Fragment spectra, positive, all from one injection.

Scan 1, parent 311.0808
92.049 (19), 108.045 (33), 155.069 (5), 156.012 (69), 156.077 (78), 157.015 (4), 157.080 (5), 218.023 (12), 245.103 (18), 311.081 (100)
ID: Putatively Sulfadimethoxine (C12H14N4O4S, [M+H]+): COc1cc(NS(=O)(=O)c2ccc(N)cc2)nc(OC)n1 The isomer Sulfadoxine (COc1ncnc(NS(=O)(=O)c2ccc(N)cc2)c1OC) fits about as well. Elutes at 3.4 min.
Assigned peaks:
92.049 C6H6N+
108.045 C6H6NO+
156.012 C6H6NO2S+
156.077 C6H10N3O2+
218.023 C6H8N3O4S+ (loss of C6H7N)
245.103 C12H13N4O2+ (loss of H2O2S)
311.081 precursor

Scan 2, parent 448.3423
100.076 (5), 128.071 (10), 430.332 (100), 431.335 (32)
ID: The ion is C27H46NO4+. Likely class: Steroids and steroid derivatives. (p = 1.00). Elutes at 3.3 min.
Assigned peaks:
100.076 C5H10NO+
128.071 C6H10NO2+
430.332 C27H44NO3+ (loss of H2O)

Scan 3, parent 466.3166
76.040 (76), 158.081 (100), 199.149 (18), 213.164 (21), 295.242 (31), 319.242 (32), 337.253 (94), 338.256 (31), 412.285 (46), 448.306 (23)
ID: Formula C26H43NO6, ion [M+H]+. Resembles glycocholic acid (CC(CCC(=O)NCC(=O)O)C1CCC2C3C(O)CC4CC(O)CCC4(C)C3CC(O)C12C) but not peak for peak; possibly an isomer. Elutes at 3.6 min.
Assigned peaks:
76.040 C2H6NO2+
158.081 C7H12NO3+
199.149 C15H19+
213.164 C16H21+
319.242 C24H31+
337.253 C24H33O+
412.285 C26H38NO3+ (loss of 3 H2O)
448.306 C26H42NO5+ (loss of H2O)

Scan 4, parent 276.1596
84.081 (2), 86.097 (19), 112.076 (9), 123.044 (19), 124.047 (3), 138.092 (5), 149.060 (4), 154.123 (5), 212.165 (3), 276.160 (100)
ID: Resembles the [M+H]+ spectrum of Piperanine (O=C(C=CCCc1ccc2c(c1)OCO2)N1CCCCC1, m/z 288.1594); the precursor differs by -C. 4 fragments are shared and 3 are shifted. Ion C16H22NO3+, neutral C16H21NO3. Treat the relationship as a lead only. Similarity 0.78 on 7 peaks. Elutes at 3.6 min.
Assigned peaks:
84.081 C5H10N+
86.097 C5H12N+
112.076 C6H10NO+
123.044 C7H7O2+
138.092 C8H12NO+
149.060 C9H9O2+
154.123 C9H16NO+
276.160 precursor

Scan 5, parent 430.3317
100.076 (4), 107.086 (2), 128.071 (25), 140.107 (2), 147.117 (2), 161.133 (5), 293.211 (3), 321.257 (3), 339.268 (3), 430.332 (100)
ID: The ion is C27H44NO3+. (p = 0.99). Elutes at 3.4 min.
Assigned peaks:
100.076 C5H10NO+
107.086 C8H11+
128.071 C6H10NO2+
140.107 C8H14NO+
147.117 C11H15+
161.133 C12H17+
293.211 C18H29O3+
321.257 C24H33+
339.268 C24H35O+ (loss of C3H9NO2)
430.332 precursor

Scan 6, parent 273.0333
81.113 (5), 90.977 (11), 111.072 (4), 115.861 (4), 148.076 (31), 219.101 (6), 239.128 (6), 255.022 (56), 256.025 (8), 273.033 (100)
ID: Unassigned. Elutes at 3.3 min.

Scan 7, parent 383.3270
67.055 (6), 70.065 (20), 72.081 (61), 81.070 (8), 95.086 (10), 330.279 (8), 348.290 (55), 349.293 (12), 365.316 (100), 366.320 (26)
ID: Ion C22H43N2O3+, likely [M+H]+ of C22H42N2O3; structure open. (p = 0.96). Elutes at 3.9 min.
Assigned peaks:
67.055 C5H7+
70.065 C4H8N+
72.081 C4H10N+
81.070 C6H9+
95.086 C7H11+
330.279 C22H36NO+ (loss of 2 H2O + NH3)
348.290 C22H38NO2+ (loss of H2O + NH3)
365.316 C22H41N2O2+ (loss of H2O)

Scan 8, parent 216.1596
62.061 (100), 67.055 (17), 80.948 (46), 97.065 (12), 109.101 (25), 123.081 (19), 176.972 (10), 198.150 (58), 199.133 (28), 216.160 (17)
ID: Ion C11H22NO3+, likely [M+H]+ of C11H21NO3; structure open. (p = 0.92). Elutes at 3.5 min.
Candidates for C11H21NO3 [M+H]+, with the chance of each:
O=CCCCCCCCC(=O)NCCO (in silico): 0.11
CC(=O)CCCCCCC(=O)NCCO (in silico): 0.07
something else: 0.82
Assigned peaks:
62.061 C2H8NO+
67.055 C5H7+
97.065 C6H9O+
109.101 C8H13+
123.081 C8H11O+ (loss of C3H11NO2)
198.150 C11H20NO2+ (loss of H2O)
199.133 C11H19O3+ (loss of NH3)
216.160 precursor

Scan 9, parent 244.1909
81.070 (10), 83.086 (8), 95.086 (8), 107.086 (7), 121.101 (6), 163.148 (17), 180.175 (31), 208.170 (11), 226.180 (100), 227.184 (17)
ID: Ion C13H26NO3+, likely [M+H]+ of C13H25NO3; structure open. (p = 0.98). Elutes at 3.8 min.
Candidates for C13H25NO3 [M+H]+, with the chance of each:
13-amino-13-oxotridecanoic acid, NC(=O)CCCCCCCCCCCC(=O)O (in silico): 0.21
something else: 0.79
Assigned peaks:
81.070 C6H9+
83.086 C6H11+
95.086 C7H11+
107.086 C8H11+
121.101 C9H13+
163.148 C12H19+ (loss of CH7NO3)
180.175 C12H22N+ (loss of CH2O2 + H2O)
208.170 C13H22NO+ (loss of 2 H2O)
226.180 C13H24NO2+ (loss of H2O)

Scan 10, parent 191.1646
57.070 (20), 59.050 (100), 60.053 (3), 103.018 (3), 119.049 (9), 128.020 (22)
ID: Ion C10H23O3+, likely [M+H]+ of C10H22O3; structure open. Likely class: Organooxygen compounds. (p = 0.90). Elutes at 3.6 min.
Candidates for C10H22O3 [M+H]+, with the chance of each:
1-(1-butoxypropan-2-yloxy)propan-2-ol, CCCCOCC(C)OCC(C)O: 0.27
2-(2-butoxypropoxy)propan-1-ol, CCCCOC(C)COC(C)CO: 0.05
3-(3-butoxypropoxy)propan-1-ol, CCCCOCCCOCCCO (in silico): 0.03
1-(2-butoxypropoxy)propan-2-ol, CCCCOC(C)COCC(C)O: 0.03
something else: 0.62
Assigned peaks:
57.070 C4H9+
59.050 C3H7O+

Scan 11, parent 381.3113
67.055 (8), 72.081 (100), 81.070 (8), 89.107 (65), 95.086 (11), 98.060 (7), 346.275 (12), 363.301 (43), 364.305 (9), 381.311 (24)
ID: Ion C22H41N2O3+, likely [M+H]+ of C22H40N2O3; structure open. (p = 0.80). Elutes at 3.6 min.
Candidates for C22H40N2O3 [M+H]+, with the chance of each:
CCCCCC(O)C=CC1CCC(=O)C1CCCCC(=O)NCCCCN (in silico): 0.11
something else: 0.89
Assigned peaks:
67.055 C5H7+
72.081 C4H10N+
81.070 C6H9+
89.107 C4H13N2+
95.086 C7H11+
98.060 C5H8NO+
346.275 C22H36NO2+ (loss of H2O + NH3)
363.301 C22H39N2O2+ (loss of H2O)
381.311 precursor

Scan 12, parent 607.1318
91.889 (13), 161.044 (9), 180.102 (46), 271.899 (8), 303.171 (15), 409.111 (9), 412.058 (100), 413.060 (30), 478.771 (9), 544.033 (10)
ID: Unknown. Elutes at 3.8 min.

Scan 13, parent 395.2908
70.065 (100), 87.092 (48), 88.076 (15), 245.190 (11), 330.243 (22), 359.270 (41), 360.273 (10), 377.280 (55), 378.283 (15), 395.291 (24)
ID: Ion C22H39N2O4+, likely [M+H]+ of C22H38N2O4; structure open. (p = 0.84). Elutes at 3.8 min.
Assigned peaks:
70.065 C4H8N+
87.092 C4H11N2+
88.076 C4H10NO+
245.190 C17H25O+
330.243 C21H32NO2+ (loss of CH7NO2)
359.270 C22H35N2O2+ (loss of 2 H2O)
377.280 C22H37N2O3+ (loss of H2O)
395.291 precursor

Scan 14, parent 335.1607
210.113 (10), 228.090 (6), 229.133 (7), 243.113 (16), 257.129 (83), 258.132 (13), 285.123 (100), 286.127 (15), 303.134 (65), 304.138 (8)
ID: Ion C17H23N2O5+, likely [M+H]+ of C17H22N2O5; structure open. (p = 0.98). Elutes at 3.3 min.
Assigned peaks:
210.113 C11H16NO3+
229.133 C14H17N2O+
243.113 C14H15N2O2+ (loss of C3H8O3)
257.129 C15H17N2O2+ (loss of C2H6O3)
285.123 C16H17N2O3+ (loss of CH6O2)
303.134 C16H19N2O4+ (loss of CH4O)

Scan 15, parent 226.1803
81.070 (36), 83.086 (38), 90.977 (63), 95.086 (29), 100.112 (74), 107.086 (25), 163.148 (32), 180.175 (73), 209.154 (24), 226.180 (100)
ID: The ion is C13H24NO2+. (p = 0.99). Elutes at 3.8 min.
Assigned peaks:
81.070 C6H9+
83.086 C6H11+
95.086 C7H11+
100.112 C6H14N+
107.086 C8H11+
163.148 C12H19+ (loss of CH5NO2)
180.175 C12H22N+ (loss of CH2O2)
209.154 C13H21O2+ (loss of NH3)
226.180 precursor

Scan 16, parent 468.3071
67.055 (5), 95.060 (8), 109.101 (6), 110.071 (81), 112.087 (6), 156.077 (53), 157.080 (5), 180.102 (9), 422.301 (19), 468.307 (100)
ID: Ion C24H42N3O6+, likely [M+H]+ of C24H41N3O6; structure open. (p = 0.94). Elutes at 3.3 min.
Assigned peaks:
67.055 C5H7+
95.060 C5H7N2+
109.101 C8H13+
110.071 C5H8N3+
112.087 C5H10N3+
156.077 C6H10N3O2+
180.102 C10H14NO2+
422.301 C23H40N3O4+ (loss of CH2O2)
468.307 precursor

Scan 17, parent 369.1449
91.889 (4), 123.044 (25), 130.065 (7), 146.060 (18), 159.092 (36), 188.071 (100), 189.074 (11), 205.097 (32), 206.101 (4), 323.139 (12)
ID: Level 3: related to the [M+H]+ ion of a known compound, O=C(CCc1ccccc1)NC(Cc1c[nH]c2ccccc12)C(=O)O, with +O2 (+31.9898 Da). (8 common, 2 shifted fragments) That gives C20H20N2O5 ([M+H]+). The link is tentative. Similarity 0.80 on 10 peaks. Elutes at 3.3 min.
Assigned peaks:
123.044 C7H7O2+
130.065 C9H8N+
146.060 C9H8NO+
159.092 C10H11N2+
188.071 C11H10NO2+
205.097 C11H13N2O2+
323.139 C19H19N2O3+ (loss of CH2O2)

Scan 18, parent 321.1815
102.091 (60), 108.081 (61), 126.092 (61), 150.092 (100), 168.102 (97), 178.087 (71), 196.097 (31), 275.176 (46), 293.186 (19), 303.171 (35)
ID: Ion C17H25N2O4+, likely [M+H]+ of C17H24N2O4; structure open. (p = 0.89). Elutes at 3.3 min.
Assigned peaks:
102.091 C5H12NO+
108.081 C7H10N+
126.092 C7H12NO+
150.092 C9H12NO+
168.102 C9H14NO2+
178.087 C10H12NO2+
196.097 C10H14NO3+
275.176 C16H23N2O2+ (loss of CH2O2)
293.186 C16H25N2O3+ (loss of CO)
303.171 C17H23N2O3+ (loss of H2O)

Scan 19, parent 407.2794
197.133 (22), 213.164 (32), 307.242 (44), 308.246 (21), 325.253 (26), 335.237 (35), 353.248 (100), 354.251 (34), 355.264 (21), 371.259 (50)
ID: Formula C24H38O5, ion [M+H]+. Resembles 3-alpha-7-beta-12-keto (CC(CCC(=O)O)C1CCC2C3C(O)CC4CC(O)CCC4(C)C3CC(=O)C12C) but not peak for peak; possibly an isomer. Elutes at 3.7 min.
Assigned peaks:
197.133 C15H17+
213.164 C16H21+
307.242 C23H31+
325.253 C23H33O+ (loss of CH6O4)
335.237 C24H31O+ (loss of H8O4)
353.248 C24H33O2+ (loss of 3 H2O)
371.259 C24H35O3+ (loss of 2 H2O)

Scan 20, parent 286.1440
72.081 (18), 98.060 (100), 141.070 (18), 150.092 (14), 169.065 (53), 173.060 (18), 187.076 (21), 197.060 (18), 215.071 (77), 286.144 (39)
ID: Ion C17H20NO3+, likely [M+H]+ of C17H19NO3; structure open. (p = 0.98). Elutes at 3.7 min.
Candidates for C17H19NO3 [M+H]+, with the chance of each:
O=C(C=CC=CC=Cc1ccc(O)c(O)c1)N1CCCC1 (in silico): 0.17
something else: 0.83
Assigned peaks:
72.081 C4H10N+
98.060 C5H8NO+
141.070 C11H9+
150.092 C9H12NO+
169.065 C12H9O+
173.060 C11H9O2+
187.076 C12H11O2+ (loss of C5H9NO)
197.060 C13H9O2+ (loss of C4H11NO)
215.071 C13H11O3+ (loss of C4H9N)
286.144 precursor

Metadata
Sample origin: Homo sapiens
Mass spectrometer: Q Exactive
Preparation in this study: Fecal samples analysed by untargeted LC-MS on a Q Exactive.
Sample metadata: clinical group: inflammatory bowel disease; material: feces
Title: IBD Stool Samples Metabolomics
